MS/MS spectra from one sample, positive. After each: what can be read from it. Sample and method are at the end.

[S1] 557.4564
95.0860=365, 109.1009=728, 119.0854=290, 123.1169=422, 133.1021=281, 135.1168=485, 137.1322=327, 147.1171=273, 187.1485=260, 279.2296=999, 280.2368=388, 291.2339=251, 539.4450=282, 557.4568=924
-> Ion formula C36H61O4+; adduct and structure open. Elutes at 11.2 min.
Fragment ions: 557.4568 C36H61O4+ precursor; 539.4450 C36H59O3+ (loss of H2O); 279.2296 C18H31O2+; 187.1485 C14H19+; 147.1171 C11H15+; 137.1322 C10H17+; 135.1168 C10H15+; 123.1169 C9H15+; 119.0854 C9H11+; 109.1009 C8H13+; 95.0860 C7H11+

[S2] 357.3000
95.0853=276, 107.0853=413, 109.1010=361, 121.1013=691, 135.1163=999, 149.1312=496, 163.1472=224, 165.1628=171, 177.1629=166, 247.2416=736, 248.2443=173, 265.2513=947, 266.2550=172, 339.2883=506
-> [M+H]+ of C21H40O4. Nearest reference: MG 18:1; the fit is partial. Elutes at 11.8 min.
Fragment ions: 339.2883 C21H39O3+ (loss of H2O); 265.2513 C18H33O+ (loss of C3H8O3); 247.2416 C18H31+; 177.1629 C13H21+; 165.1628 C12H21+; 163.1472 C12H19+; 149.1312 C11H17+; 135.1163 C10H15+; 121.1013 C9H13+; 109.1010 C8H13+; 107.0853 C8H11+; 95.0853 C7H11+

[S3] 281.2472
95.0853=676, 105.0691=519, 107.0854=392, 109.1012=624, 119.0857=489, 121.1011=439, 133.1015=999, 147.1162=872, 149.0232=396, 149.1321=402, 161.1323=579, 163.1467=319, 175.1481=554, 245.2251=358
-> Ion formula C18H33O2+; adduct and structure open. Elutes at 11.8 min.
Fragment ions: 245.2251 C18H29+ (loss of 2 H2O); 163.1467 C12H19+; 149.1321 C11H17+; 147.1162 C11H15+; 133.1015 C10H13+; 121.1011 C9H13+; 119.0857 C9H11+; 109.1012 C8H13+; 107.0854 C8H11+; 105.0691 C8H9+; 95.0853 C7H11+

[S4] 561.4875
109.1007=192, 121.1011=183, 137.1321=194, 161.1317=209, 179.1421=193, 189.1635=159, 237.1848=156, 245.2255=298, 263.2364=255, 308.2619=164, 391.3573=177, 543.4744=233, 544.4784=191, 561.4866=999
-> Ion formula C36H65O4+; adduct and structure open. Elutes at 11.9 min.
Fragment ions: 561.4866 C36H65O4+ precursor; 543.4744 C36H63O3+ (loss of H2O); 391.3573 C26H47O2+; 263.2364 C18H31O+; 245.2255 C18H29+; 237.1848 C15H25O2+; 189.1635 C14H21+; 179.1421 C12H19O+; 161.1317 C12H17+; 137.1321 C10H17+; 121.1011 C9H13+; 109.1007 C8H13+

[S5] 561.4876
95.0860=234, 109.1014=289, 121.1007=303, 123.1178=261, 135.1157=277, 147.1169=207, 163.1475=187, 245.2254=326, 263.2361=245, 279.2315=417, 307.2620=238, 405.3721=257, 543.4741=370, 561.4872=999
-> Ion formula C36H65O4+; adduct and structure open. Elutes at 11.9 min.
Fragment ions: 561.4872 C36H65O4+ precursor; 543.4741 C36H63O3+ (loss of H2O); 405.3721 C27H49O2+; 307.2620 C20H35O2+; 279.2315 C18H31O2+; 263.2361 C18H31O+; 245.2254 C18H29+; 163.1475 C12H19+; 147.1169 C11H15+; 135.1157 C10H15+; 121.1007 C9H13+; 109.1014 C8H13+; 95.0860 C7H11+

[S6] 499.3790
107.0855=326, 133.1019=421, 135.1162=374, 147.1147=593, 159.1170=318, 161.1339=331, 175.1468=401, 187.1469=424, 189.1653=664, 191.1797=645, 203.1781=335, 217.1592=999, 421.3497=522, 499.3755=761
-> Ion formula C32H51O4+; adduct and structure open. Elutes at 12.2 min.
Fragment ions: 499.3755 C32H51O4+ precursor; 217.1592 C15H21O+; 203.1781 C15H23+; 191.1797 C14H23+; 187.1469 C14H19+; 175.1468 C13H19+; 159.1170 C12H15+; 135.1162 C10H15+; 107.0855 C8H11+

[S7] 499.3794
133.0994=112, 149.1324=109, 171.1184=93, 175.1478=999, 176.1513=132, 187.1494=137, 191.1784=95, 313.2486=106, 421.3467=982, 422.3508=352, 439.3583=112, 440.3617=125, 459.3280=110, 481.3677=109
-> Ion formula C32H51O4+; adduct and structure open. Elutes at 13.0 min.
Fragment ions: 481.3677 C32H49O3+ (loss of H2O); 440.3617 C30H48O2+•; 439.3583 C30H47O2+ (loss of C2H4O2); 421.3467 C30H45O+ (loss of C2H6O3); 191.1784 C14H23+; 175.1478 C13H19+; 149.1324 C11H17+

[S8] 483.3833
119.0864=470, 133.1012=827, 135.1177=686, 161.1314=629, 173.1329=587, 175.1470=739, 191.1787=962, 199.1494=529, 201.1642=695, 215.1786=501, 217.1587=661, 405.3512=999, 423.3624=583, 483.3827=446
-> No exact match. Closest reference: 3-O-acetyl-11-hydroxy-beta-boswellic acid, CC(=O)OC1CCC2(C)C(CCC3(C)C2C(O)C=C2C4C(C)C(C)CCC4(C)CCC23C)C1(C)C(=O)O ([M+H-H2O]+ 497.3625), shifted by -13.9793 (+H2 -O). (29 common, 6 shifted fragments) That gives C32H51O3+. The scaffold is a hypothesis. Elutes at 13.4 min.
Fragment ions: 483.3827 C32H51O3+ precursor; 423.3624 C30H47O+ (loss of C2H4O2); 217.1587 C15H21O+; 201.1642 C15H21+; 191.1787 C14H23+; 175.1470 C13H19+; 173.1329 C13H17+; 161.1314 C12H17+; 133.1012 C10H13+

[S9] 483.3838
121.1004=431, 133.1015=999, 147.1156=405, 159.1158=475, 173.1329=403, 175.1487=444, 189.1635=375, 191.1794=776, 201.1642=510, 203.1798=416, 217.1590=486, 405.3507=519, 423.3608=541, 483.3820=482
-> Ion C32H51O3+, likely [M+H]+ of C32H50O3; structure open. Elutes at 13.4 min.
Fragment ions: 483.3820 C32H51O3+ precursor; 423.3608 C30H47O+ (loss of C2H4O2); 405.3507 C30H45+ (loss of C2H6O3); 217.1590 C15H21O+; 203.1798 C15H23+; 201.1642 C15H21+; 191.1794 C14H23+; 189.1635 C14H21+; 173.1329 C13H17+; 159.1158 C12H15+; 147.1156 C11H15+; 133.1015 C10H13+; 121.1004 C9H13+

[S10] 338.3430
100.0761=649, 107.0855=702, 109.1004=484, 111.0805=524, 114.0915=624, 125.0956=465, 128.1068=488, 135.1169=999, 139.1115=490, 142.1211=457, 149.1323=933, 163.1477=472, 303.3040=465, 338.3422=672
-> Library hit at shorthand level: FA 22:1 amide | C22H43NO | [M+H]+. Elutes at 13.4 min.
Fragment ions: 338.3422 C22H44NO+ precursor; 303.3040 C22H39+ (loss of H2O + NH3); 163.1477 C12H19+; 149.1323 C11H17+; 139.1115 C9H15O+; 135.1169 C10H15+; 128.1068 C7H14NO+; 125.0956 C8H13O+; 114.0915 C6H12NO+; 109.1004 C8H13+; 107.0855 C8H11+; 100.0761 C5H10NO+

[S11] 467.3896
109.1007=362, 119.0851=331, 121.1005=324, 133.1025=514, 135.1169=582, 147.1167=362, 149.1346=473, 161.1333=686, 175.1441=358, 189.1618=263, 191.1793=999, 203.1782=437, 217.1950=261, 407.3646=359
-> Ion formula C32H51O2+; adduct and structure open. Elutes at 13.8 min.
Fragment ions: 407.3646 C30H47+ (loss of C2H4O2); 217.1950 C16H25+; 203.1782 C15H23+; 191.1793 C14H23+; 147.1167 C11H15+; 135.1169 C10H15+; 121.1005 C9H13+; 119.0851 C9H11+; 109.1007 C8H13+

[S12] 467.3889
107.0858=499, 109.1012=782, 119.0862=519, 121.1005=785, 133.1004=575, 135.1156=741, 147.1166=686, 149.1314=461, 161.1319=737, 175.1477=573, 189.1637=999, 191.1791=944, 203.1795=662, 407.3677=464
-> Ion formula C32H51O2+; adduct and structure open. Elutes at 14.0 min.
Fragment ions: 407.3677 C30H47+ (loss of C2H4O2); 203.1795 C15H23+; 191.1791 C14H23+; 189.1637 C14H21+; 175.1477 C13H19+; 161.1319 C12H17+; 149.1314 C11H17+; 147.1166 C11H15+; 135.1156 C10H15+; 133.1004 C10H13+; 121.1005 C9H13+; 119.0862 C9H11+; 109.1012 C8H13+; 107.0858 C8H11+

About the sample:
The study covers: Homo sapiens, Rattus norvegicus
Mass spectrometer: maXis
Preparation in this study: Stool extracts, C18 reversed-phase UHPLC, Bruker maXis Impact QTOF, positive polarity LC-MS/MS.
Material: stool
Method: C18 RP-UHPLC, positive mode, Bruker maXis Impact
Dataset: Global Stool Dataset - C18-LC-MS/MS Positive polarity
Keywords: Stool
